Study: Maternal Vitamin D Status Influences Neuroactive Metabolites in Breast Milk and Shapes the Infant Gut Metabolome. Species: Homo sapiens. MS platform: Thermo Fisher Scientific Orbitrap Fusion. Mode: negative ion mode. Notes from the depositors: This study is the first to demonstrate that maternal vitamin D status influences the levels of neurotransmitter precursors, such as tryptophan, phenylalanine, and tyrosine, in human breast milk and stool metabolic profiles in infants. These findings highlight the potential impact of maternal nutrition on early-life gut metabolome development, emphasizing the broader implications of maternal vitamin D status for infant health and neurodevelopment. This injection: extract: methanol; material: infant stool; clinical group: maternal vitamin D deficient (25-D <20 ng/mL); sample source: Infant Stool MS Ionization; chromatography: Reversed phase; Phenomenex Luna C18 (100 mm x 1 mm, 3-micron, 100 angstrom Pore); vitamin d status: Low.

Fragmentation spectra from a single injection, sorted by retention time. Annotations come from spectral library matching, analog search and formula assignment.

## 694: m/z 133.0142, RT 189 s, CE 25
strong (>30%): 71.0134 [C3H3O2- loss of CH2O3] 115.0034 [C4H3O4- loss of H2O] 133.0140 [C4H5O5- (precursor)]
medium (5-30%): 72.9928 [C2HO3- loss of C2H4O2] 89.0242 [C3H5O3- loss of CO2] 115.9205
weak (<5%): 59.0134
Best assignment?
Ion formula C4H5O5-; adduct and structure open.

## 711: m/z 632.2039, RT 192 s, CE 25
strong (>30%): 202.0788 290.0883 [C11H16NO8-] 632.2039 [C23H38NO19- (precursor)]
medium (5-30%): 87.0085 [C3H3O3-] 202.1010 291.0916 572.1826 [C21H34NO17- loss of C2H4O2] 573.1860
weak (<5%): 126.0559 [C6H8NO2-] 138.0560 142.0510 [C6H8NO3-] 168.0664 [C8H10NO3-] 170.0460 [C7H8NO4-] 202.0436 202.1075 202.8867 306.1195 [C12H20NO8-] 470.1512 [C17H28NO14-]
Which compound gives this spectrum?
Ion formula C23H38NO19-; adduct and structure open.

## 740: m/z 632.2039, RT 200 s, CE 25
strong (>30%): 202.0788 290.0883 [C11H16NO8-] 632.2039 [C23H38NO19- (precursor)]
medium (5-30%): 87.0085 [C3H3O3-] 202.1012 291.0916 572.1826 [C21H34NO17- loss of C2H4O2] 573.1862
weak (<5%): 126.0559 [C6H8NO2-] 142.0509 [C6H8NO3-] 168.0665 [C8H10NO3-] 170.0460 [C7H8NO4-] 202.1074 306.1194 [C12H20NO8-] 351.1296 [C14H23O10-] 470.1515 [C17H28NO14-] 471.1558 554.1722
Identity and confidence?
Ion formula C23H38NO19-; adduct and structure open.

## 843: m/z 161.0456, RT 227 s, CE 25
strong (>30%): 87.0084 [C3H3O3- loss of C3H6O2]
medium (5-30%): 71.0497 [C4H7O- loss of C2H2O4] 73.0291 [C3H5O2- loss of C3H4O3] 81.0342 [C5H5O- loss of CH4O4] 99.0448 [C5H7O2- loss of CH2O3] 143.0347 [C6H7O4- loss of H2O] 161.0454 [C6H9O5- (precursor)]
weak (<5%): 72.9927 82.0560
Annotation?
Ion formula C6H9O5-; adduct and structure open.

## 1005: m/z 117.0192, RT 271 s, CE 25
strong (>30%): 73.0291 [C3H5O2- loss of CO2] 99.9255 117.0190 [C4H5O4- (precursor)]
medium (5-30%): 99.0084 [C4H3O3- loss of H2O]
weak (<5%): 71.0500
Best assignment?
C4H5O4-; most likely C4H6O4 as [M-H]-. No structure assigned.
Candidates for C4H6O4 [M-H]-, with the chance of each: Succinic acid, O=C(O)CCC(=O)O, p=0.38 | other, p=0.62

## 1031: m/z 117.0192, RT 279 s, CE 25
strong (>30%): 73.0291 [C3H5O2- loss of CO2] 117.0190 [C4H5O4- (precursor)]
medium (5-30%): 99.0084 [C4H3O3- loss of H2O] 99.9255
weak (<5%): 55.0185
Annotation?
C4H5O4-; most likely C4H6O4 as [M-H]-. No structure assigned.
Candidates for C4H6O4 [M-H]-, with the chance of each: Succinic acid, O=C(O)CCC(=O)O, p=0.38 | other, p=0.62

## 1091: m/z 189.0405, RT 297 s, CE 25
strong (>30%): 99.0082 [C4H3O3- loss of C3H6O3] 129.0190 [C5H5O4- loss of C2H4O2] 144.9227 189.0410 [C7H9O6- (precursor)]
medium (5-30%): 65.0188 101.8662
Which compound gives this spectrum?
Ion formula C7H9O6-; adduct and structure open.

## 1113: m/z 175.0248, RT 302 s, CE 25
strong (>30%): 69.0342 [C4H5O-] 157.0142 [C6H5O5- loss of H2O]
medium (5-30%): 87.0449 [C4H7O2- loss of C2O4] 113.0242 [C5H5O3- loss of CH2O3] 158.0177 175.0248 [C6H7O6- (precursor)]
weak (<5%): 71.0135 [C3H3O2-] 88.0483 102.0055 131.0349 [C5H7O4- loss of CO2] 151.0558
Best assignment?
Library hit: Tricarballylic acid; C6H8O6; [M-H]-; O=C(O)CC(CC(=O)O)C(=O)O.

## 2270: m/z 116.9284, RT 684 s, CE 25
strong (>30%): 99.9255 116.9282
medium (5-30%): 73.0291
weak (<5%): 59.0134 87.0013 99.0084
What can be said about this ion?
Not annotated.

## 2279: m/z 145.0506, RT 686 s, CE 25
strong (>30%): 83.0498 [C5H7O- loss of CH2O3] 101.0605 [C5H9O2- loss of CO2] 145.0503 [C6H9O4- (precursor)]
medium (5-30%): 51.9657 53.0416 80.9955 81.0342 [C5H5O- loss of CH2O2 + H2O] 99.0446 [C5H7O2- loss of CH2O2] 112.1369 141.8542
What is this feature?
Ion formula C6H9O4-; adduct and structure open.

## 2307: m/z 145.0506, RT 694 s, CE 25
strong (>30%): 83.0499 [C5H7O- loss of CH2O3] 101.0604 [C5H9O2- loss of CO2] 145.0503 [C6H9O4- (precursor)]
medium (5-30%): 81.0343 [C5H5O- loss of CH2O2 + H2O] 100.9334 101.9486 114.9181 115.0152
Identity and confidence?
Ion formula C6H9O4-; adduct and structure open.

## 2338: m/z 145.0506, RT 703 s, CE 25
strong (>30%): 83.0498 [C5H7O- loss of CH2O3] 101.0604 [C5H9O2- loss of CO2] 145.0504 [C6H9O4- (precursor)]
medium (5-30%): 78.0002 81.0341 [C5H5O- loss of CH2O2 + H2O] 87.1040 100.9334
Identity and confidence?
Ion formula C6H9O4-; adduct and structure open. Likely class: Fatty Acyls.

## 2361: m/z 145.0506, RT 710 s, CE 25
strong (>30%): 83.0498 [C5H7O- loss of CH2O3] 101.0604 [C5H9O2- loss of CO2] 145.0505 [C6H9O4- (precursor)]
medium (5-30%): 81.0342 [C5H5O- loss of CH2O2 + H2O]
Identity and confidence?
Ion formula C6H9O4-; adduct and structure open.

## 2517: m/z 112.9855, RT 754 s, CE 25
strong (>30%): 68.9953 [CF3- loss of CO2]
medium (5-30%): 69.0341 112.9853 [C2F3O2- (precursor)]
weak (<5%): 75.9361 76.9258
Annotation?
C2F3O2-; most likely C2HF3O2 as [M-H]-. No structure assigned.
Candidates for C2HF3O2 [M-H]-, with the chance of each: Trifluoroacetic acid, O=C(O)C(F)(F)F, p=0.48 | 2,2-difluoro-2-hydroxyacetyl fluoride, O=C(F)C(O)(F)F, p=0.10 | difluoromethyl carbonofluoridate, O=C(F)OC(F)F, p=0.05 | other, p=0.37

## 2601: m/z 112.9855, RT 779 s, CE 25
strong (>30%): 68.9953 [CF3- loss of CO2]
medium (5-30%): 69.0342 112.9854 [C2F3O2- (precursor)]
weak (<5%): 99.0818
Best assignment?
C2F3O2-; most likely C2HF3O2 as [M-H]-. No structure assigned.
Candidates for C2HF3O2 [M-H]-, with the chance of each: Trifluoroacetic acid, O=C(O)C(F)(F)F, p=0.49 | 2,2-difluoro-2-hydroxyacetyl fluoride, O=C(F)C(O)(F)F, p=0.10 | difluoromethyl carbonofluoridate, O=C(F)OC(F)F, p=0.05 | other, p=0.36

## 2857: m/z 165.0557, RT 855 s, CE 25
strong (>30%): 72.9927 [C2HO3- loss of C7H8] 119.0500 [C8H7O- loss of CH2O2] 147.0449 [C9H7O2- loss of H2O] 165.0557 [C9H9O3- (precursor)]
medium (5-30%): 91.0548 [C7H7- from *Cc1ccccc1] 148.0483 150.9337 150.9395
weak (<5%): 77.9578 120.0536
Which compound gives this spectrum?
3-phenyllactic acid, C9H10O3, [M-H]-, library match (level 2). SMILES O=C(O)C(O)Cc1ccccc1

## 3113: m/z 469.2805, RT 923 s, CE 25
strong (>30%): 202.0788 423.2756 [C24H39O6- loss of CH2O2] 424.2789
medium (5-30%): 202.1006 425.2817
weak (<5%): 202.1079 202.8876
Best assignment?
Ion formula C25H41O8-; adduct and structure open.

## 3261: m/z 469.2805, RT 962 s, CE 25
strong (>30%): 202.0788 423.2756 [C24H39O6- loss of CH2O2] 424.2789
medium (5-30%): 202.1005 425.2817
weak (<5%): 67.0138 147.8886 150.9375 202.0385 202.1075 202.1136 202.8870 370.9198 377.3376 397.9921
Which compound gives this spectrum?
Ion formula C25H41O8-; adduct and structure open.

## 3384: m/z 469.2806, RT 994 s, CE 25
strong (>30%): 202.0788
medium (5-30%): 202.0499 202.1011 423.2759 [C24H39O6- loss of CH2O2]
weak (<5%): 150.9384 202.0381 202.1075 202.1140 202.1192 202.8881 291.0187 376.1206 379.1375 394.1318 395.1319 422.1247 423.3082 424.2799
Annotation?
Ion formula C25H41O8-; adduct and structure open.

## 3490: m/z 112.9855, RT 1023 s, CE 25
strong (>30%): 68.9953 [CF3- loss of CO2]
medium (5-30%): 112.9854 [C2F3O2- (precursor)]
weak (<5%): 63.9232 74.0518 83.0784 90.0757
What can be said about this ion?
C2F3O2-; most likely C2HF3O2 as [M-H]-. No structure assigned.
Candidates for C2HF3O2 [M-H]-, with the chance of each: Trifluoroacetic acid, O=C(O)C(F)(F)F, p=0.48 | 2,2-difluoro-2-hydroxyacetyl fluoride, O=C(F)C(O)(F)F, p=0.10 | difluoromethyl carbonofluoridate, O=C(F)OC(F)F, p=0.05 | other, p=0.37

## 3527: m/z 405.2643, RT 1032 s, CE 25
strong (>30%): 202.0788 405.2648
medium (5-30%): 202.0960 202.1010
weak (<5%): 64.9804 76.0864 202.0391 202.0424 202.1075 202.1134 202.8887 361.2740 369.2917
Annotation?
C24H37O5-; most likely C24H38O5 as [M-H]-. No structure assigned.
Candidates for C24H38O5 [M-H]-, with the chance of each: 7-Ketodeoxycholic acid, CC(CCC(=O)O)C1CCC2C3C(=O)CC4CC(O)CCC4(C)C3CC(O)C12C, p=0.18 | other, p=0.82

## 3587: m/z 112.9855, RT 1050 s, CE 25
strong (>30%): 68.9953 [CF3- loss of CO2]
medium (5-30%): 112.9854 [C2F3O2- (precursor)]
weak (<5%): 66.9273 93.9073
Which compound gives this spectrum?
C2F3O2-; most likely C2HF3O2 as [M-H]-. No structure assigned.
Candidates for C2HF3O2 [M-H]-, with the chance of each: Trifluoroacetic acid, O=C(O)C(F)(F)F, p=0.50 | 2,2-difluoro-2-hydroxyacetyl fluoride, O=C(F)C(O)(F)F, p=0.10 | difluoromethyl carbonofluoridate, O=C(F)OC(F)F, p=0.05 | other, p=0.35

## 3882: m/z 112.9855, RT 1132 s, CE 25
strong (>30%): 68.9953 [CF3- loss of CO2]
medium (5-30%): 112.9853 [C2F3O2- (precursor)]
weak (<5%): 70.9190 87.0769 88.0698 108.0193
What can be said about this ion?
C2F3O2-; most likely C2HF3O2 as [M-H]-. No structure assigned.
Candidates for C2HF3O2 [M-H]-, with the chance of each: Trifluoroacetic acid, O=C(O)C(F)(F)F, p=0.48 | 2,2-difluoro-2-hydroxyacetyl fluoride, O=C(F)C(O)(F)F, p=0.09 | difluoromethyl carbonofluoridate, O=C(F)OC(F)F, p=0.05 | other, p=0.38

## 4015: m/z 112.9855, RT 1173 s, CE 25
strong (>30%): 68.9953 [CF3- loss of CO2]
medium (5-30%): 112.9853 [C2F3O2- (precursor)]
weak (<5%): 51.9469 64.8910 98.9617 105.9928
Which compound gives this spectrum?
C2F3O2-; most likely C2HF3O2 as [M-H]-. No structure assigned.
Candidates for C2HF3O2 [M-H]-, with the chance of each: Trifluoroacetic acid, O=C(O)C(F)(F)F, p=0.48 | 2,2-difluoro-2-hydroxyacetyl fluoride, O=C(F)C(O)(F)F, p=0.10 | difluoromethyl carbonofluoridate, O=C(F)OC(F)F, p=0.05 | other, p=0.37

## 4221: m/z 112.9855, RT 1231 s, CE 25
strong (>30%): 68.9953 [CF3- loss of CO2]
medium (5-30%): 112.9854 [C2F3O2- (precursor)]
weak (<5%): 65.0232 93.0981 105.8814
Which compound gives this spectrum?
C2F3O2-; most likely C2HF3O2 as [M-H]-. No structure assigned.
Candidates for C2HF3O2 [M-H]-, with the chance of each: Trifluoroacetic acid, O=C(O)C(F)(F)F, p=0.49 | 2,2-difluoro-2-hydroxyacetyl fluoride, O=C(F)C(O)(F)F, p=0.09 | difluoromethyl carbonofluoridate, O=C(F)OC(F)F, p=0.05 | other, p=0.37

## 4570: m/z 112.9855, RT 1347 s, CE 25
strong (>30%): 68.9953 [CF3- loss of CO2]
medium (5-30%): 112.9853 [C2F3O2- (precursor)]
weak (<5%): 52.0716 64.8908 82.9156
Best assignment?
C2F3O2-; most likely C2HF3O2 as [M-H]-. No structure assigned.
Candidates for C2HF3O2 [M-H]-, with the chance of each: Trifluoroacetic acid, O=C(O)C(F)(F)F, p=0.49 | 2,2-difluoro-2-hydroxyacetyl fluoride, O=C(F)C(O)(F)F, p=0.10 | difluoromethyl carbonofluoridate, O=C(F)OC(F)F, p=0.04 | other, p=0.37

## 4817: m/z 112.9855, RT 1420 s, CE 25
strong (>30%): 68.9953 [CF3- loss of CO2]
medium (5-30%): 112.9853 [C2F3O2- (precursor)]
weak (<5%): 68.0615 90.0543
Identity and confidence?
C2F3O2-; most likely C2HF3O2 as [M-H]-. No structure assigned.
Candidates for C2HF3O2 [M-H]-, with the chance of each: Trifluoroacetic acid, O=C(O)C(F)(F)F, p=0.48 | 2,2-difluoro-2-hydroxyacetyl fluoride, O=C(F)C(O)(F)F, p=0.10 | difluoromethyl carbonofluoridate, O=C(F)OC(F)F, p=0.05 | other, p=0.37

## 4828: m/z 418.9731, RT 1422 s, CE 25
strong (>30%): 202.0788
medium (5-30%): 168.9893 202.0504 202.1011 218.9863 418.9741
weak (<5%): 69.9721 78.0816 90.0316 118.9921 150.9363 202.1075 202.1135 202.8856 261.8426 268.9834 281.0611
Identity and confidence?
No annotation.

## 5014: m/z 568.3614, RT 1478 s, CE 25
strong (>30%): 202.0788 283.2644 [C18H35O2-]
medium (5-30%): 202.1012 224.0695 [C7H15NO5P-] 284.2679 508.3418 [C25H51NO7P- loss of C2H4O2]
weak (<5%): 181.0100 201.0705 202.1075 202.1136 202.8874 242.0799 417.7057 501.8701 509.3454
What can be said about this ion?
lysophosphatidylcholine; LPC 18:0; C26H54NO7P; [M+HCOO]-.
